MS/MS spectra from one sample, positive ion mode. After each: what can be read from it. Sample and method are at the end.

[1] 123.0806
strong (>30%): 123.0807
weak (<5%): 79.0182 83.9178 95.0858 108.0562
C8H11O+; most likely C8H10O as [M+H]+. No structure assigned. Confidence 0.94. RT 6.2 min.
Annotated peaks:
123.0807: precursor
95.0858: C7H11+ (CO lost)
79.0182: C5H3O+ (C3H8 lost)
Ranked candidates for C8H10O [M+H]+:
14% 4-Methylbenzyl alcohol, Cc1ccc(CO)cc1
10% 3-methylbenzyl alcohol, Cc1cccc(CO)c1
7% Methylenomycin B, C=C1CC(C)=C(C)C1=O
3% 6-methylcyclohexa-1,3-diene-1-carbaldehyde, CC1CC=CC=C1C=O
66% none of these

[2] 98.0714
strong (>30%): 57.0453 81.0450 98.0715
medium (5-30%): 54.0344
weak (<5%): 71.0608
The ion is C4H8N3+. Confidence 1.00. RT 7.7 min.
Annotated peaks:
98.0715: precursor
81.0450: C4H5N2+ (NH3 lost)
57.0453: C2H5N2+ (C2H3N lost)
54.0344: C3H4N+ (CH4N2 lost)

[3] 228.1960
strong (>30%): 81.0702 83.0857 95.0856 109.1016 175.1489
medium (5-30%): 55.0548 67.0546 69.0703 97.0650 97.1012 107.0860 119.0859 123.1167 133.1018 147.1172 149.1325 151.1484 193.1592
The ion is C13H26NO2+. Class: Fatty Acyls. Confidence 1.00. RT 7.4 min.
Annotated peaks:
193.1592: C13H21O+ (H2O + NH3 lost)
175.1489: C13H19+ (2 H2O + NH3 lost)
151.1484: C11H19+ (C2H7NO2 lost)
149.1325: C11H17+ (C2H9NO2 lost)
147.1172: C11H15+ (C2H11NO2 lost)
133.1018: C10H13+ (C3H13NO2 lost)
123.1167: C9H15+
119.0859: C9H11+
109.1016: C8H13+
107.0860: C8H11+
97.1012: C7H13+
97.0650: C6H9O+
95.0856: C7H11+
83.0857: C6H11+
81.0702: C6H9+
69.0703: C5H9+
67.0546: C5H7+
55.0548: C4H7+

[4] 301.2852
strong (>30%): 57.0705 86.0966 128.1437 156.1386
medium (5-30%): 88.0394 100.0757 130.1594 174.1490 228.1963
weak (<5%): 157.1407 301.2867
C17H37N2O2+; most likely C17H36N2O2 as [M+H]+. No structure assigned. Confidence 0.91. RT 5.7 min.
Annotated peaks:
301.2867: precursor
228.1963: C13H26NO2+ (C4H11N lost)
174.1490: C9H20NO2+
156.1386: C9H18NO+
130.1594: C8H20N+
128.1437: C8H18N+
100.0757: C5H10NO+
88.0394: C3H6NO2+
86.0966: C5H12N+
57.0705: C4H9+

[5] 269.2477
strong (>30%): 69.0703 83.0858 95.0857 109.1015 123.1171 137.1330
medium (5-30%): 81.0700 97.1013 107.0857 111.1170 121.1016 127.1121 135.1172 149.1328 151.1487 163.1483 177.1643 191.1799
C17H33O2+; most likely C17H32O2 as [M+H]+. No structure assigned. Confidence 0.86. RT 6.0 min.
Annotated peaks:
191.1799: C14H23+ (C3H10O2 lost)
151.1487: C11H19+
137.1330: C10H17+
135.1172: C10H15+
127.1121: C8H15O+
123.1171: C9H15+
121.1016: C9H13+
111.1170: C8H15+
109.1015: C8H13+
107.0857: C8H11+
97.1013: C7H13+
95.0857: C7H11+
83.0858: C6H11+
81.0700: C6H9+
69.0703: C5H9+
Ranked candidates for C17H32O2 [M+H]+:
16% CC(O)CC1C(C)(O)CCC2C(C)(C)CCCC21C
84% none of these

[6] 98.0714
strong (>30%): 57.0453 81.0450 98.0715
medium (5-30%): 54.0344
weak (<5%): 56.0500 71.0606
The ion is C4H8N3+. Confidence 1.00. RT 7.4 min.
Annotated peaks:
98.0715: precursor
81.0450: C4H5N2+ (NH3 lost)
71.0606: C3H7N2+ (HCN lost)
57.0453: C2H5N2+ (C2H3N lost)
56.0500: C3H6N+ (CH2N2 lost)
54.0344: C3H4N+ (CH4N2 lost)

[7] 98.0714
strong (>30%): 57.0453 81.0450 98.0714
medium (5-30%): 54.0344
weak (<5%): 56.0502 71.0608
The ion is C4H8N3+. Confidence 1.00. RT 7.6 min.
Annotated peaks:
98.0714: precursor
81.0450: C4H5N2+ (NH3 lost)
71.0608: C3H7N2+ (HCN lost)
57.0453: C2H5N2+ (C2H3N lost)
54.0344: C3H4N+ (CH4N2 lost)

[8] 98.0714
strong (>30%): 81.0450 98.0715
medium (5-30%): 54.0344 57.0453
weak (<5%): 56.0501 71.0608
The ion is C4H8N3+. Confidence 1.00. RT 7.5 min.
Annotated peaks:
98.0715: precursor
81.0450: C4H5N2+ (NH3 lost)
71.0608: C3H7N2+ (HCN lost)
57.0453: C2H5N2+ (C2H3N lost)
56.0501: C3H6N+ (CH2N2 lost)
54.0344: C3H4N+ (CH4N2 lost)

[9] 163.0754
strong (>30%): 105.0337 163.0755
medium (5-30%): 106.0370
The ion is C10H11O2+. Possibly formed in the source. Confidence 1.00. RT 6.0 min.
Annotated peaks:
163.0755: precursor
105.0337: C7H5O+ (C3H6O lost)

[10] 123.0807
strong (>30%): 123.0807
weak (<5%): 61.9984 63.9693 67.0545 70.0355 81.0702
The ion is C8H11O+. Confidence 0.98. RT 6.6 min.
Annotated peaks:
123.0807: precursor
81.0702: C6H9+ (C2H2O lost)
67.0545: C5H7+ (C3H4O lost)

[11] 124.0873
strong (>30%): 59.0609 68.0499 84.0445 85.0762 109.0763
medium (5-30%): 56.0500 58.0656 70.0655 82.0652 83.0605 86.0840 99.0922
The ion is C6H10N3+. Confidence 0.94. RT 7.5 min.
Annotated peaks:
85.0762: C4H9N2+ (C2HN lost)
83.0605: C4H7N2+ (C2H3N lost)
82.0652: C5H8N+ (CH2N2 lost)
70.0655: C4H8N+ (C2H2N2 lost)
68.0499: C4H6N+ (C2H4N2 lost)
59.0609: C2H7N2+ (C4H3N lost)
58.0656: C3H8N+ (C3H2N2 lost)
56.0500: C3H6N+ (C3H4N2 lost)

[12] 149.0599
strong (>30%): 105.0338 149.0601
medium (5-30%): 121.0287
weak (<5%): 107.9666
C9H9O2+; most likely C9H8O2 as [M+H]+. No structure assigned. Confidence 0.96. RT 6.2 min.
Annotated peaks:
149.0601: precursor
121.0287: C7H5O2+ (C2H4 lost)
105.0338: C7H5O+ (C2H4O lost)
Ranked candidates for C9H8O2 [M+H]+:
30% Vinyl benzoate, C=COC(=O)c1ccccc1
4% 2,3-dihydrocyclohepta[b][1,4]dioxine, C1=CC=CC2=C(C=1)OCCO2
66% none of these

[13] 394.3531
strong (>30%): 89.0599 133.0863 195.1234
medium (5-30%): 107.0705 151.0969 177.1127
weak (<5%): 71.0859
C21H48NO5+; most likely C21H44O5 as [M+NH4]+. No structure assigned. Class: Organooxygen compounds. Confidence 0.98. RT 6.8 min.
Annotated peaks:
195.1234: C8H19O5+
151.0969: C6H15O4+
107.0705: C4H11O3+
Ranked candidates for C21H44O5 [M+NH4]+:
13% 2-[2-[2-(2-tridecoxyethoxy)ethoxy]ethoxy]ethanol, CCCCCCCCCCCCCOCCOCCOCCOCCO
6% 2-[2-[2-(2-tridecan-7-yloxyethoxy)ethoxy]ethoxy]ethanol, CCCCCCC(CCCCCC)OCCOCCOCCOCCO
4% CCCCCCCCCCCC(C)OCCOCCOCCOCCO (in silico)
77% none of these

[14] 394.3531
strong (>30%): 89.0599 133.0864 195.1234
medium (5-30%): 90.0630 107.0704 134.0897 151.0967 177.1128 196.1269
C21H48NO5+; most likely C21H44O5 as [M+NH4]+. No structure assigned. Class: Organooxygen compounds. Confidence 0.98. RT 6.8 min.
Annotated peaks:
195.1234: C8H19O5+
151.0967: C6H15O4+
107.0704: C4H11O3+
Ranked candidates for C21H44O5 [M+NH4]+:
13% 2-[2-[2-(2-tridecoxyethoxy)ethoxy]ethoxy]ethanol, CCCCCCCCCCCCCOCCOCCOCCOCCO
6% 2-[2-[2-(2-tridecan-7-yloxyethoxy)ethoxy]ethoxy]ethanol, CCCCCCC(CCCCCC)OCCOCCOCCOCCO
4% CCCCCCCCCCCC(C)OCCOCCOCCOCCO (in silico)
77% none of these

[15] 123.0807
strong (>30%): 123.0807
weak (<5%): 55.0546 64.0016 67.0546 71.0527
The ion is C8H11O+. Confidence 0.99. RT 6.9 min.
Annotated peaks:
123.0807: precursor
67.0546: C5H7+ (C3H4O lost)
55.0546: C4H7+ (C4H4O lost)

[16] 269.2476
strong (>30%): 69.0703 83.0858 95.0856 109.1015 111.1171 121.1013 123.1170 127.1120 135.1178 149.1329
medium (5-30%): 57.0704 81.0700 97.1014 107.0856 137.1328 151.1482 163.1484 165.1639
C17H33O2+; most likely C17H32O2 as [M+H]+. No structure assigned. Confidence 0.85. RT 6.1 min.
Annotated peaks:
165.1639: C12H21+
151.1482: C11H19+
137.1328: C10H17+
135.1178: C10H15+
127.1120: C8H15O+
123.1170: C9H15+
121.1013: C9H13+
111.1171: C8H15+
109.1015: C8H13+
107.0856: C8H11+
97.1014: C7H13+
95.0856: C7H11+
83.0858: C6H11+
81.0700: C6H9+
69.0703: C5H9+
57.0704: C4H9+
Ranked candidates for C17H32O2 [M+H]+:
16% CC(O)CC1C(C)(O)CCC2C(C)(C)CCCC21C
84% none of these

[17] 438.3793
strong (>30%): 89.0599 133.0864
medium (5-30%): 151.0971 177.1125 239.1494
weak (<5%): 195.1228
C23H52NO6+; most likely C23H48O6 as [M+NH4]+. No structure assigned. Confidence 0.90. RT 6.7 min.
Annotated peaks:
239.1494: C10H23O6+
195.1228: C8H19O5+
151.0971: C6H15O4+
Ranked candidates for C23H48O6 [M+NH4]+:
13% 2-[2-[2-[2-(2-tridecoxyethoxy)ethoxy]ethoxy]ethoxy]ethanol, CCCCCCCCCCCCCOCCOCCOCCOCCOCCO
8% CCCCCCCCCCCC(C)OCCOCCOCCOCCOCCO (in silico)
3% CCCCCCCC(CCCCC)OCCOCCOCCOCCOCCO
76% none of these

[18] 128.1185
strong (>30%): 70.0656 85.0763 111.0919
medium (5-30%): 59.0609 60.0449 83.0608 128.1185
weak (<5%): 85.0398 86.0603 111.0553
The ion is C6H14N3+. Confidence 1.00. RT 7.5 min.
Annotated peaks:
128.1185: precursor
111.0919: C6H11N2+ (NH3 lost)
85.0763: C4H9N2+ (C2H5N lost)
83.0608: C4H7N2+ (C2H7N lost)
70.0656: C4H8N+ (C2H6N2 lost)
59.0609: C2H7N2+ (C4H7N lost)
Ranked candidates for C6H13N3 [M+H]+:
10% 2-(2-methyl-4,5-dihydroimidazol-1-yl)ethanamine, CC1=NCCN1CCN
90% none of these

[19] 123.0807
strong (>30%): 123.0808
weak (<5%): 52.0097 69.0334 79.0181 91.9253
C8H11O+; most likely C8H10O as [M+H]+. No structure assigned. Confidence 0.94. RT 6.7 min.
Annotated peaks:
123.0808: precursor
79.0181: C5H3O+ (C3H8 lost)
69.0334: C4H5O+ (C4H6 lost)
Ranked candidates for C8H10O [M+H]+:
25% 2-Methylbenzyl alcohol, Cc1ccccc1CO
12% 4-Methylbenzyl alcohol, Cc1ccc(CO)cc1
6% Benzyl methyl ether, COCc1ccccc1
4% 3-methylbenzyl alcohol, Cc1cccc(CO)c1
53% none of these

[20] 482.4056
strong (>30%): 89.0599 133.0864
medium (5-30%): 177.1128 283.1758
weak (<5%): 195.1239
C25H56NO7+; most likely C25H52O7 as [M+NH4]+. No structure assigned. Class: Organooxygen compounds. Confidence 0.92. RT 6.7 min.
Annotated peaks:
283.1758: C12H27O7+
Ranked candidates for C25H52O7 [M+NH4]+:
28% CCCCCCCCCCCCCOCCOCCOCCOCCOCCOCCO
6% CCCCCCCCCCCC(C)OCCOCCOCCOCCOCCOCCO (in silico)
66% none of these

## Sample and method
Species: Homo sapiens
Mass spectrometer: Q Exactive
Treatment: hydrogen peroxide bleaching
Material: tooth crown (enamel and dentin)
Method: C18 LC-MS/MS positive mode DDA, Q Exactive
Data set: phase 3 300 human teeth samples
Accession: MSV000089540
